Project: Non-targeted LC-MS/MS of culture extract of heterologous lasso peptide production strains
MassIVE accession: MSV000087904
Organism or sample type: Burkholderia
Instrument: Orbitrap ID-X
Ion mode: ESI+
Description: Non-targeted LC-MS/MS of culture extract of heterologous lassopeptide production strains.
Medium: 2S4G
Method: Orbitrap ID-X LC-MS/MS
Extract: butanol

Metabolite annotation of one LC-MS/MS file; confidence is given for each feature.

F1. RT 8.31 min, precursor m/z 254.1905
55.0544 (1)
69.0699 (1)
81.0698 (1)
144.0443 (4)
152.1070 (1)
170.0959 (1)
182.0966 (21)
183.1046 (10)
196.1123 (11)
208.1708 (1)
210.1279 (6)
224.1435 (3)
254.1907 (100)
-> Ion formula C18H24N+; adduct and structure open. Estimated probability 0.99.
Fragment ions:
- 254.1907 = C18H24N+ (precursor)
- 224.1435 = C16H18N+ (C2H6 lost)
- 210.1279 = C15H16N+ (C3H8 lost)
- 196.1123 = C14H14N+ (C4H10 lost)
- 183.1046 = C13H13N+•
- 182.0966 = C13H12N+ (C5H12 lost)
- 170.0959 = C12H12N+ (C6H12 lost)
- 81.0698 = C6H9+
- 69.0699 = C5H9+
- 55.0544 = C4H7+

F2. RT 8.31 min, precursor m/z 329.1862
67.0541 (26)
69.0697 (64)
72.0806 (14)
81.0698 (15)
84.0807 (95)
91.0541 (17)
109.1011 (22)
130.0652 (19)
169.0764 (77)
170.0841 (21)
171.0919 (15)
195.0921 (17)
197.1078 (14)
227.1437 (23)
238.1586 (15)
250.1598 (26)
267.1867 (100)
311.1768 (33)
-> Likely formula C19H24N2O3 ([M+H]+, ion C19H25N2O3+). Estimated probability 0.76.
Fragment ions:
- 267.1867 = C18H23N2+ (CH2O3 lost)
- 250.1598 = C18H20N+ (CH5NO3 lost)
- 238.1586 = C17H20N+ (C2H5NO3 lost)
- 227.1437 = C16H19O+
- 197.1078 = C13H13N2+
- 195.0921 = C13H11N2+
- 171.0919 = C11H11N2+
- 170.0841 = C11H10N2+•
- 169.0764 = C11H9N2+
- 130.0652 = C9H8N+
- 109.1011 = C8H13+
- 91.0541 = C7H7+
- 84.0807 = C5H10N+
- 81.0698 = C6H9+
- 72.0806 = C4H10N+
- 69.0697 = C5H9+
- 67.0541 = C5H7+

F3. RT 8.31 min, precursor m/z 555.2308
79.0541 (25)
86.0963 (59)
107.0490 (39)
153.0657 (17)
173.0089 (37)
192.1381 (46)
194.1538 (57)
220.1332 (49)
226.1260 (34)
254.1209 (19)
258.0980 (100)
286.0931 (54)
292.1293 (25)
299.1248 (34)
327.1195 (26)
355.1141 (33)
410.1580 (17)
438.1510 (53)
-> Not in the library, but it fragments like Romidepsin (CCC1=NC(=O)C2CSSCCC=CC(CC(=O)NC(C(C)C)C(=O)N2)OC(=O)C(C(C)C)NC1=O) offset by +14.0157 = +CH2. Ion C25H39N4O6S2+, neutral C25H38N4O6S2. Reads as one more CH2 (methylated form or homolog).
Fragment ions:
- 438.1510 = C20H28N3O4S2+
- 355.1141 = C16H23N2O3S2+
- 292.1293 = C14H18N3O4+
- 286.0931 = C13H20NO2S2+
- 254.1209 = C13H20NO2S+
- 226.1260 = C12H20NOS+
- 220.1332 = C13H18NO2+
- 194.1538 = C12H20NO+
- 192.1381 = C12H18NO+
- 153.0657 = C7H9N2O2+
- 107.0490 = C7H7O+
- 86.0963 = C5H12N+
- 79.0541 = C6H7+

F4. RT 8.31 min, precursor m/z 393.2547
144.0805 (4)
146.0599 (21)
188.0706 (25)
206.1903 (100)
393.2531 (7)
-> Ion formula C25H33N2O2+; adduct and structure open. Estimated probability 0.99.
Fragment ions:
- 393.2531 = C25H33N2O2+ (precursor)
- 206.1903 = C14H24N+
- 188.0706 = C11H10NO2+
- 146.0599 = C9H8NO+
- 144.0805 = C10H10N+

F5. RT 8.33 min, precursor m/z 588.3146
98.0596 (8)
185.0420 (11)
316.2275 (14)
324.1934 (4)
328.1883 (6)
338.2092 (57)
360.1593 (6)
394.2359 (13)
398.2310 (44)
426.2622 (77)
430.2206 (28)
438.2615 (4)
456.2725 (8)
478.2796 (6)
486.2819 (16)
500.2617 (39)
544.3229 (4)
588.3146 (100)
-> Likely formula C30H47NO9 ([M+Na]+, ion C30H47NNaO9+). Estimated probability 0.99.
Fragment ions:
- 588.3146 = C30H47NNaO9+ (precursor)
- 544.3229 = C29H47NNaO7+ (CO2 lost)
- 500.2617 = C26H39NNaO7+ (C4H8O2 lost)
- 486.2819 = C26H41NNaO6+
- 456.2725 = C25H39NNaO5+
- 438.2615 = C25H37NNaO4+
- 430.2206 = C22H33NNaO6+
- 426.2622 = C24H37NNaO4+
- 398.2310 = C22H33NNaO4+
- 394.2359 = C23H33NNaO3+
- 338.2092 = C20H29NNaO2+
- 328.1883 = C18H27NNaO3+
- 324.1934 = C19H27NNaO2+
- 316.2275 = C20H30NO2+
- 185.0420 = C6H10NaO5+
- 98.0596 = C5H8NO+

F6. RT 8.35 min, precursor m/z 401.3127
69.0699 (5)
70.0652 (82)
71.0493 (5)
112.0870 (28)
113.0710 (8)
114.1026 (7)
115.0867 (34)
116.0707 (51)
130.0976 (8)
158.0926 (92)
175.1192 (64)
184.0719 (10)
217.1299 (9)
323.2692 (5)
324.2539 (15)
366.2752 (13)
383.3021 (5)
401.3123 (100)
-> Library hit: 3-hydroxytetradecanoyl arginine; C20H40N4O4; [M+H]+; CCCCCCCCCCCC(O)CC(=O)NC(CCCNC(=N)N)C(=O)O. Chain, branch and double-bond positions are not determined.
Fragment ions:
- 401.3123 = C20H41N4O4+ (precursor)
- 383.3021 = C20H39N4O3+ (H2O lost)
- 366.2752 = C20H36N3O3+ (H2O + NH3 lost)
- 324.2539 = C19H34NO3+ (CH7N3O lost)
- 323.2692 = C19H35N2O2+ (CH6N2O2 lost)
- 217.1299 = C8H17N4O3+
- 184.0719 = C7H10N3O3+
- 175.1192 = C6H15N4O2+
- 158.0926 = C6H12N3O2+
- 130.0976 = C5H12N3O+
- 116.0707 = C5H10NO2+
- 115.0867 = C5H11N2O+
- 114.1026 = C5H12N3+
- 113.0710 = C5H9N2O+
- 112.0870 = C5H10N3+
- 71.0493 = C4H7O+
- 70.0652 = C4H8N+
- 69.0699 = C5H9+

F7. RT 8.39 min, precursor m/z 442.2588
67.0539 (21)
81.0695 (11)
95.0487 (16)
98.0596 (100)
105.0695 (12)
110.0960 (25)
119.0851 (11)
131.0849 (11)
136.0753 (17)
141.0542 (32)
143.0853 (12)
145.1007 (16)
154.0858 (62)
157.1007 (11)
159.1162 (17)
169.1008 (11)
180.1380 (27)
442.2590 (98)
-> Ion formula C26H36NO5+; adduct and structure open. Estimated probability 0.98.
Fragment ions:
- 442.2590 = C26H36NO5+ (precursor)
- 180.1380 = C11H18NO+
- 169.1008 = C13H13+
- 159.1162 = C12H15+
- 157.1007 = C12H13+
- 154.0858 = C8H12NO2+
- 145.1007 = C11H13+
- 143.0853 = C11H11+
- 141.0542 = C7H9O3+
- 136.0753 = C8H10NO+
- 131.0849 = C10H11+
- 119.0851 = C9H11+
- 110.0960 = C7H12N+
- 105.0695 = C8H9+
- 98.0596 = C5H8NO+
- 95.0487 = C6H7O+
- 81.0695 = C6H9+
- 67.0539 = C5H7+

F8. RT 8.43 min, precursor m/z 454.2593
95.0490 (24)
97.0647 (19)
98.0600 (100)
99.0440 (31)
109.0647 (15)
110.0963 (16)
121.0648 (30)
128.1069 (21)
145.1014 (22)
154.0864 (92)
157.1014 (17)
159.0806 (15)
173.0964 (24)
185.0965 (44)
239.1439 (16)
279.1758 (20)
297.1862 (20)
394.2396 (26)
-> Ion formula C27H36NO5+; adduct and structure open. Estimated probability 0.99.
Fragment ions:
- 297.1862 = C20H25O2+
- 239.1439 = C17H19O+
- 185.0965 = C13H13O+
- 173.0964 = C12H13O+
- 159.0806 = C11H11O+
- 157.1014 = C12H13+
- 154.0864 = C8H12NO2+
- 145.1014 = C11H13+
- 128.1069 = C7H14NO+
- 121.0648 = C8H9O+
- 110.0963 = C7H12N+
- 109.0647 = C7H9O+
- 99.0440 = C5H7O2+
- 98.0600 = C5H8NO+
- 97.0647 = C6H9O+
- 95.0490 = C6H7O+

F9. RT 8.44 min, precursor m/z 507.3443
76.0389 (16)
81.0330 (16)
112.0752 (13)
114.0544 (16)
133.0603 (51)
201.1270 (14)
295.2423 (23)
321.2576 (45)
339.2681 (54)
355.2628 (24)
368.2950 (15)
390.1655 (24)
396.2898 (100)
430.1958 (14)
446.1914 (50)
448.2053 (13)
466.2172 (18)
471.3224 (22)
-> Likely formula C28H46N2O6 ([M+H]+, ion C28H47N2O6+). Estimated probability 0.95.
Fragment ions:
- 471.3224 = C28H43N2O4+ (2 H2O lost)
- 396.2898 = C26H38NO2+
- 368.2950 = C25H38NO+
- 355.2628 = C24H35O2+
- 339.2681 = C24H35O+
- 295.2423 = C22H31+
- 201.1270 = C14H17O+
- 133.0603 = C4H9N2O3+
- 114.0544 = C5H8NO2+
- 112.0752 = C6H10NO+
- 81.0330 = C5H5O+
- 76.0389 = C2H6NO2+

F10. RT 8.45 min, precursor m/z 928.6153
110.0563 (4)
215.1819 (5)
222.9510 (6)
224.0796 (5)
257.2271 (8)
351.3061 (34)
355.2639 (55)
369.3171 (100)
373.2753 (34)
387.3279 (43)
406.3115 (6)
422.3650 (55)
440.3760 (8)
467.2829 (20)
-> Unassigned.

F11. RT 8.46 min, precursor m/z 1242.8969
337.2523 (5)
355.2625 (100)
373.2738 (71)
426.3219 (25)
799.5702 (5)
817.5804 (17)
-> Unassigned.

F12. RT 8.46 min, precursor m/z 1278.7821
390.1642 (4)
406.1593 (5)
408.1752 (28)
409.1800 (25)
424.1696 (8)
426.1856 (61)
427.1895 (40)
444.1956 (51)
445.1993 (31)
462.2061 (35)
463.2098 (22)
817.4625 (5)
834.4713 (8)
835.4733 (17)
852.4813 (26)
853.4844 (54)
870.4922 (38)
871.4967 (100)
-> Unknown.
